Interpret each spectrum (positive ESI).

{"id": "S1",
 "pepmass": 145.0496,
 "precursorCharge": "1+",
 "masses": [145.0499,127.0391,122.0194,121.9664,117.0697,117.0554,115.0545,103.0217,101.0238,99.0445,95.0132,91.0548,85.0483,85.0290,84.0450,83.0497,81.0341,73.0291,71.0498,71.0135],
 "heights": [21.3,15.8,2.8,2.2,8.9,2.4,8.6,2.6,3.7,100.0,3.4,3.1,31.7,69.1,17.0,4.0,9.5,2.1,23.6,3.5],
 "ann": ["precursor","C6H7O3+ (loss of H2O)","","","","","","","","C5H7O2+ (loss of CH2O2)","","","","C4H5O2+ (loss of C2H4O2)","","C5H7O+ (loss of CH2O3)","C5H5O+ (loss of CH2O2 + H2O)","","C4H7O+ (loss of C2H2O3)",""]}
Assignment: The ion is C6H9O4+. Retention 8.2 min.

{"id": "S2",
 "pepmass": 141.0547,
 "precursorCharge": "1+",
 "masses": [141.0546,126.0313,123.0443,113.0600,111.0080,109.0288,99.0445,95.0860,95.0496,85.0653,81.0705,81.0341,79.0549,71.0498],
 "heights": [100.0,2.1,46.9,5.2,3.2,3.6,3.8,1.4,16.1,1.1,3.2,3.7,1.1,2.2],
 "ann": ["precursor","","C7H7O2+ (loss of H2O)","C6H9O2+ (loss of CO)","C5H3O3+ (loss of C2H6)","C6H5O2+ (loss of CH4O)","C5H7O2+ (loss of C2H2O)","","C6H7O+ (loss of CH2O2)","","","C5H5O+ (loss of C2H4O2)","","C4H7O+ (loss of C3H2O2)"]}
Assignment: Ion C7H9O3+, likely [M+H]+ of C7H8O3; structure open. Retention 8.7 min.

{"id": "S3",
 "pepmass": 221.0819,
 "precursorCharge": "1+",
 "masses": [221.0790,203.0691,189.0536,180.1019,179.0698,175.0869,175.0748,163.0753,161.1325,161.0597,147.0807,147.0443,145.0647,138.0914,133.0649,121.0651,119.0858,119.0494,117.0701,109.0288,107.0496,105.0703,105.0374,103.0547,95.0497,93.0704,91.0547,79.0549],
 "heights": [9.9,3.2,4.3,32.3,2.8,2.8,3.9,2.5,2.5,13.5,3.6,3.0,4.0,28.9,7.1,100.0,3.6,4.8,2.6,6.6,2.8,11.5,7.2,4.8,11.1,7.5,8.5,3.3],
 "ann": ["precursor","","","","","","","","","C10H9O2+ (loss of C2H4O2)","","","","","C9H9O+ (loss of C3H4O3)","C8H9O+","","C8H7O+","","C6H5O2+","","C8H9+","","C8H7+","C6H7O+","C7H9+","C7H7+",""]}
Assignment: The ion is C12H13O4+. Retention 8.7 min.

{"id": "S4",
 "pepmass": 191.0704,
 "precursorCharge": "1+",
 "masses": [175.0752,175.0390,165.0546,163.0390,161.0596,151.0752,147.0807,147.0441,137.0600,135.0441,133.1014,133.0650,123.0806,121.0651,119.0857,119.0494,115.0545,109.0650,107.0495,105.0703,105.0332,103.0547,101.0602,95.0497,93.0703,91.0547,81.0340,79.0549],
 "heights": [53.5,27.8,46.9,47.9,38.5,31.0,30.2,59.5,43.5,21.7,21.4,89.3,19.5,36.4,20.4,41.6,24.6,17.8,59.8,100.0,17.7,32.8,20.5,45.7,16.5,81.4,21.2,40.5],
 "ann": ["","C10H7O3+ (loss of CH4)","C9H9O3+ (loss of C2H2)","C9H7O3+ (loss of C2H4)","C10H9O2+ (loss of CH2O)","","C10H11O+ (loss of CO2)","C9H7O2+ (loss of C2H4O)","C8H9O2+ (loss of C3H2O)","C8H7O2+ (loss of C3H4O)","","C9H9O+ (loss of C2H2O2)","","C8H9O+ (loss of C3H2O2)","C9H11+ (loss of C2O3)","C8H7O+ (loss of C3H4O2)","C9H7+ (loss of C2H4O3)","C7H9O+ (loss of C4H2O2)","C7H7O+ (loss of C4H4O2)","C8H9+ (loss of C3H2O3)","C7H5O+ (loss of C4H6O2)","C8H7+ (loss of C3H4O3)","","C6H7O+ (loss of C5H4O2)","C7H9+ (loss of C4H2O3)","C7H7+","C5H5O+","C6H7+"]}
Assignment: The ion is C11H11O3+. Retention 8.1 min.

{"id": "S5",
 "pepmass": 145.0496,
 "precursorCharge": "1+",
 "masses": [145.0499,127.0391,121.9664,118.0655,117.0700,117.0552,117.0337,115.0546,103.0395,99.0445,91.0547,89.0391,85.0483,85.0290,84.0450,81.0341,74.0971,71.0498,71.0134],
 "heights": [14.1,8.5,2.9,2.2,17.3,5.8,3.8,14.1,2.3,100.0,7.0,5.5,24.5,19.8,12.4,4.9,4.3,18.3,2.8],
 "ann": ["precursor","C6H7O3+ (loss of H2O)","","","","C5H9O3+ (loss of CO)","","","","C5H7O2+ (loss of CH2O2)","","","","C4H5O2+ (loss of C2H4O2)","","C5H5O+ (loss of CH2O2 + H2O)","","C4H7O+ (loss of C2H2O3)",""]}
Assignment: The ion is C6H9O4+. Retention 8.7 min.

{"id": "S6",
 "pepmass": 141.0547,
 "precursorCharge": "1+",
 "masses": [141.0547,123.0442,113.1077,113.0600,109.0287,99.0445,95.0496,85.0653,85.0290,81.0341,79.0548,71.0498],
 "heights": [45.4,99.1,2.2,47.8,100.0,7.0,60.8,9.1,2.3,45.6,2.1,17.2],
 "ann": ["precursor","C7H7O2+ (loss of H2O)","","C6H9O2+ (loss of CO)","C6H5O2+ (loss of CH4O)","C5H7O2+ (loss of C2H2O)","C6H7O+ (loss of CH2O2)","C5H9O+ (loss of C2O2)","","C5H5O+ (loss of C2H4O2)","","C4H7O+ (loss of C3H2O2)"]}
Assignment: Ion C7H9O3+, likely [M+H]+ of C7H8O3; structure open. Retention 7.7 min.

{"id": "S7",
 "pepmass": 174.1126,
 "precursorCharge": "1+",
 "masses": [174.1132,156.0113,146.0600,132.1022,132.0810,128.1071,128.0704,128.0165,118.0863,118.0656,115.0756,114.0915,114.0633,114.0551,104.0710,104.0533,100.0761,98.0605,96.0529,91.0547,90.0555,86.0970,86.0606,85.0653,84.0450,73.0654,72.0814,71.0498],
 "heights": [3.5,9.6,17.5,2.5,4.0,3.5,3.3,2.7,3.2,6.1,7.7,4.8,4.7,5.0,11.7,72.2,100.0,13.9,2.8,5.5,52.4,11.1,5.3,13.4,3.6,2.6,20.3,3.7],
 "ann": ["precursor","","","","","","","","","","C6H11O2+ (loss of C2H5NO)","C6H12NO+ (loss of C2H4O2)","","C5H8NO2+ (loss of C3H8O)","C4H10NO2+ (loss of C4H6O)","","C5H10NO+ (loss of C3H6O2)","C5H8NO+ (loss of C3H8O2)","","C7H7+ (loss of CH9NO3)","C3H8NO2+ (loss of C5H8O)","C5H12N+ (loss of C3H4O3)","C4H8NO+ (loss of C4H8O2)","C5H9O+ (loss of C3H7NO2)","","","C4H10N+",""]}
Assignment: Ion C8H16NO3+, likely [M+H]+ of C8H15NO3; structure open. Retention 8.5 min.

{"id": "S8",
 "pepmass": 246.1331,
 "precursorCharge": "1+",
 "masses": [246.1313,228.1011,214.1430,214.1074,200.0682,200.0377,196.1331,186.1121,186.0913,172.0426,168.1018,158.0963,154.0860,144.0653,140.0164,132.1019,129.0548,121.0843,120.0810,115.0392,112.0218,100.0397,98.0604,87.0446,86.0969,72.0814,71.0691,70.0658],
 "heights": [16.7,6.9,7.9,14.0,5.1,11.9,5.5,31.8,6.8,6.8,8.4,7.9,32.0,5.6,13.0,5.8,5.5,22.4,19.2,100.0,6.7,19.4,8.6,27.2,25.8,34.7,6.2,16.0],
 "ann": ["precursor","","","C10H16NO4+ (loss of CH4O)","","","","C9H16NO3+ (loss of C2H4O2)","","","C9H14NO2+ (loss of C2H6O3)","","C8H12NO2+ (loss of C3H8O3)","C6H10NO3+","","C6H14NO2+","C6H9O3+","","C8H10N+","C5H7O3+","","C4H6NO2+","C5H8NO+","C4H7O2+","C5H12N+","C4H10N+","","C4H8N+"]}
Assignment: Ion C11H20NO5+, likely [M+H]+ of C11H19NO5; structure open. Class: Carboxylic acids and derivatives. Retention 9.1 min.

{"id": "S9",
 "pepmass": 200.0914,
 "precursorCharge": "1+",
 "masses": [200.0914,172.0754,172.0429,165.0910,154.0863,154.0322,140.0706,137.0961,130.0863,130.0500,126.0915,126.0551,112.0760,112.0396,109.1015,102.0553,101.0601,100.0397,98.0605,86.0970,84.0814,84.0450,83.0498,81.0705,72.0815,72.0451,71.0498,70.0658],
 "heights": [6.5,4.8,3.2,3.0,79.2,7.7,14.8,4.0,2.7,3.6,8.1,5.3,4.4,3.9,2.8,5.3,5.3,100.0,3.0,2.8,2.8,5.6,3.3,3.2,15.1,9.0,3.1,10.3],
 "ann": ["precursor","","","","C8H12NO2+ (loss of CH2O2)","","C7H10NO2+ (loss of C2H4O2)","","","","C7H12NO+ (loss of C2H2O3)","C6H8NO2+ (loss of C3H6O2)","C6H10NO+ (loss of C3H4O3)","","","C4H8NO2+ (loss of C5H6O2)","C5H9O2+ (loss of C4H5NO2)","C4H6NO2+","","","","C4H6NO+","","","C4H10N+","C3H6NO+","","C4H8N+"]}
Assignment: The ion is C9H14NO4+. Class: Carboxylic acids and derivatives. Retention 8.8 min.
Ranked candidates for C9H15NO5 [M+H-H2O]+: 11% 2-(3-carboxypropanoylamino)-3-methylbutanoic acid, CC(C)C(NC(=O)CCC(=O)O)C(=O)O; 5% N-(3-carboxypropanoyl)-norvaline, CCCC(NC(=O)CCC(=O)O)C(=O)O; 84% other

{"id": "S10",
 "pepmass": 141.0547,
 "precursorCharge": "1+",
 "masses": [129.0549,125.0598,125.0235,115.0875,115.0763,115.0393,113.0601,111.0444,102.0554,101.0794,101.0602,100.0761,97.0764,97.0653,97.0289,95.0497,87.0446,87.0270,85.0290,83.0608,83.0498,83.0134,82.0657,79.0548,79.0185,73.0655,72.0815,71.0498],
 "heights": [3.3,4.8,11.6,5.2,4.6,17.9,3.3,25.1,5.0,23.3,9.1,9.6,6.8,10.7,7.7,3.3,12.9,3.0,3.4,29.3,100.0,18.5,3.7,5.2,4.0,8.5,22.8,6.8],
 "ann": ["","","C6H5O3+ (loss of CH4)","","","C5H7O3+ (loss of C2H2)","","C6H7O2+ (loss of CH2O)","","","","","","C6H9O+ (loss of CO2)","C5H5O2+ (loss of C2H4O)","","C4H7O2+ (loss of C3H2O)","","","","C5H7O+ (loss of C2H2O2)","C4H3O2+ (loss of C3H6O)","","C6H7+ (loss of CH2O3)","C5H3O+ (loss of C2H6O2)","","","C4H7O+ (loss of C3H2O2)"]}
Assignment: The ion is C7H9O3+. Retention 8.3 min.

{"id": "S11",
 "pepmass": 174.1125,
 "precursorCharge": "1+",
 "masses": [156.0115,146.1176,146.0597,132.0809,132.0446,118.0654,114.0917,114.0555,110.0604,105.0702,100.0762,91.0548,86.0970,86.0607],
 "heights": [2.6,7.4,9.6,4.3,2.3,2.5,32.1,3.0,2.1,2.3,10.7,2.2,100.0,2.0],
 "ann": ["","C7H16NO2+ (loss of CO)","","","","","C6H12NO+ (loss of C2H4O2)","","","","C5H10NO+ (loss of C3H6O2)","","C5H12N+ (loss of C3H4O3)",""]}
Assignment: Ion C8H16NO3+, likely [M+H]+ of C8H15NO3; structure open. Class: Carboxylic acids and derivatives. Retention 9.1 min.

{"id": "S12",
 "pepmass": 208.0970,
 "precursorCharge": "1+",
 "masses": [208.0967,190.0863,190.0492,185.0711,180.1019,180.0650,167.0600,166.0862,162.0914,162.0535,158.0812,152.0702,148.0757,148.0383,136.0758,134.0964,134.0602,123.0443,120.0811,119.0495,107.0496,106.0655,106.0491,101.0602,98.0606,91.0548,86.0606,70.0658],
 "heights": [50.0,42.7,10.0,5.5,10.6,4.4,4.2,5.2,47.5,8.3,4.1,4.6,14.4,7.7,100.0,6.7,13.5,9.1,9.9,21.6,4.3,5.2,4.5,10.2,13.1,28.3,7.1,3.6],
 "ann": ["precursor","C11H12NO2+ (loss of H2O)","","","C10H14NO2+ (loss of CO)","C9H10NO3+ (loss of C2H4)","","C9H12NO2+ (loss of C2H2O)","C10H12NO+ (loss of CH2O2)","","C7H12NO3+ (loss of C4H2)","C8H10NO2+ (loss of C3H4O)","C9H10NO+ (loss of C2H4O2)","","C8H10NO+ (loss of C3H4O2)","C9H12N+ (loss of C2H2O3)","C8H8NO+ (loss of C3H6O2)","C7H7O2+ (loss of C4H7NO)","C8H10N+ (loss of C3H4O3)","C8H7O+ (loss of C3H7NO2)","C7H7O+","C7H8N+","","C5H9O2+","C5H8NO+","C7H7+","C4H8NO+",""]}
Assignment: Ion C11H14NO3+, likely [M+H]+ of C11H13NO3; structure open. Retention 8.6 min.

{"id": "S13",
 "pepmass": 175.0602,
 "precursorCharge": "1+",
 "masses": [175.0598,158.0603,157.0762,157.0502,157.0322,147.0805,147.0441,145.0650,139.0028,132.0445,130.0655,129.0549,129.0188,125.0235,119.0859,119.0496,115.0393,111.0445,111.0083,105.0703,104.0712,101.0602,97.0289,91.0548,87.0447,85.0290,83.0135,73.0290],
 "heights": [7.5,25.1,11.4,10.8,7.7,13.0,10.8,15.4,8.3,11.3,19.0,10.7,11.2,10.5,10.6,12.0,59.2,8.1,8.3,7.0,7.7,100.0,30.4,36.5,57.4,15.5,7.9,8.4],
 "ann": ["precursor","","","C7H9O4+ (loss of H2O)","","","","","","","","C6H9O3+ (loss of CH2O2)","C5H5O4+ (loss of C2H6O)","C6H5O3+ (loss of CH6O2)","","","C5H7O3+ (loss of C2H4O2)","C6H7O2+ (loss of CH2O2 + H2O)","C5H3O3+ (loss of C2H8O2)","","","C5H9O2+ (loss of C2H2O3)","C5H5O2+ (loss of C2H6O3)","","C4H7O2+ (loss of C3H4O3)","C4H5O2+ (loss of C3H6O3)","C4H3O2+ (loss of C3H8O3)","C3H5O2+"]}
Assignment: The ion is C7H11O5+. Retention 7.6 min.

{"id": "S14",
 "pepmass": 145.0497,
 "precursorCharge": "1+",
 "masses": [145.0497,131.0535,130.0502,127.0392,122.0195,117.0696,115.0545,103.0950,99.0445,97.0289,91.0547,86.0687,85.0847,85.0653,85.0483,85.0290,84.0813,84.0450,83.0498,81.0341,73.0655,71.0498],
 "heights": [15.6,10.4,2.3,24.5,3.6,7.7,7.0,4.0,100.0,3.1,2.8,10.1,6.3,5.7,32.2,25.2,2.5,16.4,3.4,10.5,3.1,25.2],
 "ann": ["precursor","","","C6H7O3+ (loss of H2O)","","","","","C5H7O2+ (loss of CH2O2)","","","","","","","C4H5O2+ (loss of C2H4O2)","","","","C5H5O+ (loss of CH2O2 + H2O)","","C4H7O+ (loss of C2H2O3)"]}
Assignment: The ion is C6H9O4+. Retention 7.8 min.

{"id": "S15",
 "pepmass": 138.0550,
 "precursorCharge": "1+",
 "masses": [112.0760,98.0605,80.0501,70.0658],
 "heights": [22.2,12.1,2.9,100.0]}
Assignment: The ion is C7H8NO2+. Retention 8.1 min.

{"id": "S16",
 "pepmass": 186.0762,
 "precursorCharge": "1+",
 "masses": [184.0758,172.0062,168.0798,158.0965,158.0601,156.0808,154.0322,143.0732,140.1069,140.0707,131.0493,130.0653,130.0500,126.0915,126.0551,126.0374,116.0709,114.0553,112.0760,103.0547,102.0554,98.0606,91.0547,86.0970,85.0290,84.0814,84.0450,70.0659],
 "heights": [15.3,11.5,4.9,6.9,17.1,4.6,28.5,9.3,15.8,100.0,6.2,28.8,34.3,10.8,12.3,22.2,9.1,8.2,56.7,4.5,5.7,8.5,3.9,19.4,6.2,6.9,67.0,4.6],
 "ann": ["","","","","","","","","","C7H10NO2+ (loss of CH2O2)","","","C5H8NO3+ (loss of C3H4O)","","C6H8NO2+ (loss of C2H4O2)","","C5H10NO2+ (loss of C3H2O2)","C5H8NO2+ (loss of C3H4O2)","C6H10NO+ (loss of C2H2O3)","","C4H8NO2+ (loss of C4H4O2)","C5H8NO+ (loss of C3H4O3)","","C5H12N+ (loss of C3O4)","C4H5O2+","C5H10N+","C4H6NO+","C4H8N+"]}
Assignment: The ion is C8H12NO4+. Possibly formed in the source. Retention 9.3 min.

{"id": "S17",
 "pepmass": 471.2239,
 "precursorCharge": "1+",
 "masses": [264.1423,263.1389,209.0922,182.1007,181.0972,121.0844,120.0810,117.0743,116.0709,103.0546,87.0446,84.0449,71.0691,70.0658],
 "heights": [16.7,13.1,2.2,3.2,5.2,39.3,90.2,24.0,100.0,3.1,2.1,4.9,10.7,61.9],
 "ann": ["","C14H19N2O3+","","","C9H13N2O2+","","C8H10N+","","C5H10NO2+","","","C4H6NO+","","C4H8N+"]}
Assignment: Ion C24H31N4O6+, likely [M+H]+ of C24H30N4O6; structure open. Retention 8.8 min.

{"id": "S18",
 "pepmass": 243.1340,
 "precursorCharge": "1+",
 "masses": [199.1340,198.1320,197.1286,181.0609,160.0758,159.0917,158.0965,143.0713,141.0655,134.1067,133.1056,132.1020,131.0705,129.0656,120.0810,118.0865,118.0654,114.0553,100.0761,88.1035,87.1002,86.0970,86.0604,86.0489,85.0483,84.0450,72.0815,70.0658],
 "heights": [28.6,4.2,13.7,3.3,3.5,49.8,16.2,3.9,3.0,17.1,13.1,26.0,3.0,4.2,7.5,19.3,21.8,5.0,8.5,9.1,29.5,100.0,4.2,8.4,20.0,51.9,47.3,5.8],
 "ann": ["","","C10H17N2O2+ (loss of CH2O2)","","","C10H11N2+ (loss of CH8O4)","","","","","","C6H14NO2+","","C5H9N2O2+","C8H10N+","C5H12NO2+","C8H8N+","C5H8NO2+","C5H10NO+","","","C5H12N+","C4H8NO+","","","C4H6NO+","C4H10N+","C4H8N+"]}
Assignment: Ion C11H19N2O4+, likely [M+H]+ of C11H18N2O4; structure open. Retention 8.6 min.

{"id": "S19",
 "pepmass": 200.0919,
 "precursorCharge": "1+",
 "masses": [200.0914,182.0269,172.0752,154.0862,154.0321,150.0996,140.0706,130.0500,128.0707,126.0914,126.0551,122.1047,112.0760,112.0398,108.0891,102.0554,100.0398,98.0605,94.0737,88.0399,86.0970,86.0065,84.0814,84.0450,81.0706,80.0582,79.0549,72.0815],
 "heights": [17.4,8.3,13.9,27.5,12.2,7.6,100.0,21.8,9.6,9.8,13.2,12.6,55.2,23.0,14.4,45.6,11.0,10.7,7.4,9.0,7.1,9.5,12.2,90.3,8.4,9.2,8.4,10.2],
 "ann": ["precursor","","","C8H12NO2+ (loss of CH2O2)","","","C7H10NO2+ (loss of C2H4O2)","C5H8NO3+ (loss of C4H6O)","C6H10NO2+ (loss of C3H4O2)","C7H12NO+ (loss of C2H2O3)","C6H8NO2+ (loss of C3H6O2)","","C6H10NO+ (loss of C3H4O3)","C5H6NO2+ (loss of C4H8O2)","","C4H8NO2+ (loss of C5H6O2)","C4H6NO2+","C5H8NO+","","C3H6NO2+","C5H12N+","","C5H10N+","C4H6NO+","C6H9+","","C6H7+","C4H10N+"]}
Assignment: The ion is C9H14NO4+. Retention 8.3 min.

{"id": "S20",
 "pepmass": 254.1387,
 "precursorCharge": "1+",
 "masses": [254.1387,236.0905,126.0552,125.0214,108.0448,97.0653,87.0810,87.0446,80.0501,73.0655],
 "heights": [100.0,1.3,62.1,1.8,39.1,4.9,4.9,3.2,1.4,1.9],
 "ann": ["precursor","","C6H8NO2+","","C6H6NO+","C6H9O+","C5H11O+","C4H7O2+","",""]}
Assignment: The ion is C13H20NO4+. Retention 7.8 min.

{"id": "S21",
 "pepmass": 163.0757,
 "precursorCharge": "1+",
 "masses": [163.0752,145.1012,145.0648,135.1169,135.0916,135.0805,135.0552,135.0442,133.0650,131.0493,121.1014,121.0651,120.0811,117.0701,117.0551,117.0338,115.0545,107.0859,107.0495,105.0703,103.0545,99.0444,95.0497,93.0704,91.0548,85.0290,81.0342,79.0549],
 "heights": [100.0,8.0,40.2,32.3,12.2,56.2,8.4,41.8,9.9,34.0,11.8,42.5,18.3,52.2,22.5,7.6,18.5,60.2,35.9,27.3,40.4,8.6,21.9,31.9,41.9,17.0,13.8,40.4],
 "ann": ["precursor","","C10H9O+ (loss of H2O)","","","C9H11O+ (loss of CO)","","C8H7O2+ (loss of C2H4)","C9H9O+ (loss of CH2O)","C9H7O+ (loss of CH4O)","","C8H9O+ (loss of C2H2O)","","C9H9+ (loss of CH2O2)","","C8H5O+ (loss of C2H6O)","C9H7+ (loss of CH4O2)","C8H11+ (loss of C2O2)","C7H7O+ (loss of C3H4O)","C8H9+ (loss of C2H2O2)","C8H7+ (loss of C2H4O2)","C5H7O2+ (loss of C5H4)","C6H7O+ (loss of C4H4O)","C7H9+ (loss of C3H2O2)","C7H7+ (loss of C3H4O2)","C4H5O2+ (loss of C6H6)","C5H5O+ (loss of C5H6O)","C6H7+ (loss of C4H4O2)"]}
Assignment: C10H11O2+ fits the precursor and fragments; [M+H]+ of C10H10O2. Structure not assigned. Retention 8.7 min.

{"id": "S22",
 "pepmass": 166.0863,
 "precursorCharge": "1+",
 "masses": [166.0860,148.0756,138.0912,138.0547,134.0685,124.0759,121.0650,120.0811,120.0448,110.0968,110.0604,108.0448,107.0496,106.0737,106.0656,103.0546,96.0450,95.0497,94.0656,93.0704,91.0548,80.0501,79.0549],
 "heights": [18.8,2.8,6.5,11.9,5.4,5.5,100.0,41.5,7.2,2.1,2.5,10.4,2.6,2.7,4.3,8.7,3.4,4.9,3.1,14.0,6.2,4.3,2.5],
 "ann": ["precursor","","C8H12NO+ (loss of CO)","C7H8NO2+ (loss of C2H4)","","C7H10NO+ (loss of C2H2O)","C8H9O+ (loss of CH3NO)","C8H10N+ (loss of CH2O2)","C7H6NO+ (loss of C2H6O)","","","C6H6NO+ (loss of C3H6O)","","","C7H8N+ (loss of C2H4O2)","C8H7+ (loss of CH5NO2)","","C6H7O+ (loss of C3H5NO)","","C7H9+ (loss of C2H3NO2)","C7H7+ (loss of C2H5NO2)","C5H6N+ (loss of C4H6O2)",""]}
Assignment: The ion is C9H12NO2+. Retention 8.2 min.

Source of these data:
Organism listed for the study: Streptomyces
Instrument: Q Exactive
Study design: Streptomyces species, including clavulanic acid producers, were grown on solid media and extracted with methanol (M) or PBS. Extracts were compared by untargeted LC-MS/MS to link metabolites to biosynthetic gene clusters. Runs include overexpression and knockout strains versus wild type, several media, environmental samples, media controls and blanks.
Run details: extract: methanol; genotype: wild type
Dataset: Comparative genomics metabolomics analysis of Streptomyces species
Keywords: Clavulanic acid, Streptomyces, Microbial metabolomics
